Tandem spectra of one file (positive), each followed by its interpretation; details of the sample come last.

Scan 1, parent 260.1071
[115.0542,2] (C9H7+),[130.0653,12] (C9H8N+),[143.0730,10] (C10H9N+•),[154.0651,3] (C11H8N+),[182.0601,2] (C12H8NO+ loss of C6H6),
[230.0955,2],[231.1046,3],[232.1121,34] (C17H14N+ loss of CO),[242.0969,2] (C18H12N+ loss of H2O),[243.1041,2],
[260.1069,100] (C18H14NO+ (precursor))
Assignment: Likely formula C18H13NO ([M+H]+, ion C18H14NO+). Estimated probability 0.95. Elutes at 219 s.

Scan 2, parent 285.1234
[67.0549,7] (C5H7+),[94.0656,44] (C6H8N+),[96.0813,50] (C6H10N+),[112.0761,33] (C6H10NO+),[118.0654,14] (C8H8N+),
[122.0601,8] (C7H8NO+),[130.0653,28] (C9H8N+),[140.0707,100] (C7H10NO2+),[142.0653,13] (C10H8N+),[144.0446,37] (C9H6NO+),
[158.0601,12] (C10H8NO+),[184.1124,18] (C13H14N+),[211.1229,7] (C14H15N2+ loss of C2H2O3),[223.1239,10] (C15H15N2+ loss of CH2O3),[228.1019,21] (C14H14NO2+ loss of C2H3NO),
[239.1181,22] (C15H15N2O+ loss of CH2O2),[267.1127,8] (C16H15N2O2+ loss of H2O),[285.1271,8] (C16H17N2O3+ (precursor))
Assignment: Likely formula C16H16N2O3 ([M+H]+, ion C16H17N2O3+). Estimated probability 0.88. Elutes at 223 s.

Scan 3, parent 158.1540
[55.9351,2],[57.0706,16] (C4H9+),[74.0607,3] (C3H8NO+ loss of C6H12),[78.9975,3],[88.0763,6] (C4H10NO+ loss of C5H10),
[97.0080,9],[102.0917,43] (C5H12NO+ loss of C4H8),[106.9922,7],[113.0599,2],[116.1073,2] (C6H14NO+ loss of C3H6),
[125.0027,26],[158.1539,100] (C9H20NO+ (precursor))
Assignment: Likely formula C9H19NO ([M+H]+, ion C9H20NO+). Estimated probability 0.92. Elutes at 219 s.

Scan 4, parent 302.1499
[69.0705,25] (C5H9+),[74.0970,4] (C4H12N+),[86.0970,69] (C5H12N+),[188.0819,70] (C10H10N3O+),[189.0660,46] (C10H9N2O2+),
[197.1904,21],[256.1446,100] (C15H18N3O+ loss of CH2O2),[302.1468,7]
Assignment: Likely formula C16H19N3O3 ([M+H]+, ion C16H20N3O3+). Estimated probability 0.96. Elutes at 220 s.
Possible structures for C16H19N3O3 [M+H]+ (probability): 14% CCC(C)C(NC(=O)c1cc(-c2ccccc2)n[nH]1)C(=O)O; 4% CCC(C)C(NC(=O)c1cnc(-c2ccccc2)[nH]1)C(=O)O (in silico); 82% not listed

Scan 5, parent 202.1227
[57.0706,12] (C4H9+),[115.9413,2],[118.0653,48] (C8H8N+ loss of C5H8O),[131.0730,3],[132.0807,4] (C9H10N+ loss of C4H6O),
[144.0816,3] (C10H10N+ loss of C3H6O),[160.1123,33] (C11H14N+ loss of C2H2O),[174.1277,50] (C12H16N+ loss of CO),[184.1141,3],[202.1228,100] (C13H16NO+ (precursor))
Assignment: Likely formula C13H15NO ([M+H]+, ion C13H16NO+). Estimated probability 0.76. Elutes at 225 s.

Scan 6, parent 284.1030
[84.0447,5] (C4H6NO+),[102.0550,6] (C4H8NO2+),[130.0649,8] (C9H8N+),[167.0603,6] (C11H7N2+),[185.0710,93] (C11H9N2O+ loss of C4H5NO2),
[213.0659,68] (C12H9N2O2+ loss of C3H5NO),[238.0975,100] (C14H12N3O+ loss of CH2O2),[284.1021,28] (C15H14N3O3+ (precursor))
Assignment: Likely formula C15H13N3O3 ([M+H]+, ion C15H14N3O3+). Estimated probability 1.00. Elutes at 219 s.
Possible structures for C15H13N3O3 [M+H]+ (probability): 29% 2-(9H-pyrido[3,4-b]indole-3-carbonylamino)propanoic acid, CC(NC(=O)c1cc2c(cn1)[nH]c1ccccc12)C(=O)O; 15% CC(NC(=O)c1nccc2c1[nH]c1ccccc12)C(=O)O (in silico); 56% not listed

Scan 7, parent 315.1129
[74.0968,4],[142.0644,10],[170.0601,29] (C11H8NO+),[174.0553,8] (C10H8NO2+),[198.0548,27] (C12H8NO2+),
[222.2322,10],[256.0994,8],[269.1075,100] (C19H13N2+ loss of CH2O2),[269.1596,5],[271.1227,20] (C19H15N2+ loss of CO2),
[287.1185,13] (C19H15N2O+ loss of CO),[297.1005,5],[300.7993,4],[315.1130,65] (C20H15N2O2+ (precursor))
Assignment: Likely formula C20H14N2O2 ([M+H]+, ion C20H15N2O2+). Estimated probability 0.76. Elutes at 223 s.
Possible structures for C20H14N2O2 [M+H]+ (probability): 28% 3,4-bis(1H-indol-3-yl)-2H-furan-5-one, O=C1OCC(c2c[nH]c3ccccc23)=C1c1c[nH]c2ccccc12; 5% 2,4-bis(1H-indol-2-yl)-2H-furan-5-one, O=C1OC(c2cc3ccccc3[nH]2)C=C1c1cc2ccccc2[nH]1; 4% O=C1OC(c2c[nH]c3ccccc23)C=C1c1c[nH]c2ccccc12 (in silico); 63% not listed

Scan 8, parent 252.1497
[86.0969,4] (C5H12N+),[123.0920,100] (C7H11N2+),[130.0653,98] (C9H8N+),[252.1492,35] (C16H18N3+ (precursor))
Assignment: Likely formula C16H17N3 ([M+H]+, ion C16H18N3+). Estimated probability 0.99. Elutes at 223 s.

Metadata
Sample origin: Bacillus subtilis
Treatment: untreated control
Dataset: ChemProp2-Xenobiotic Metabolism
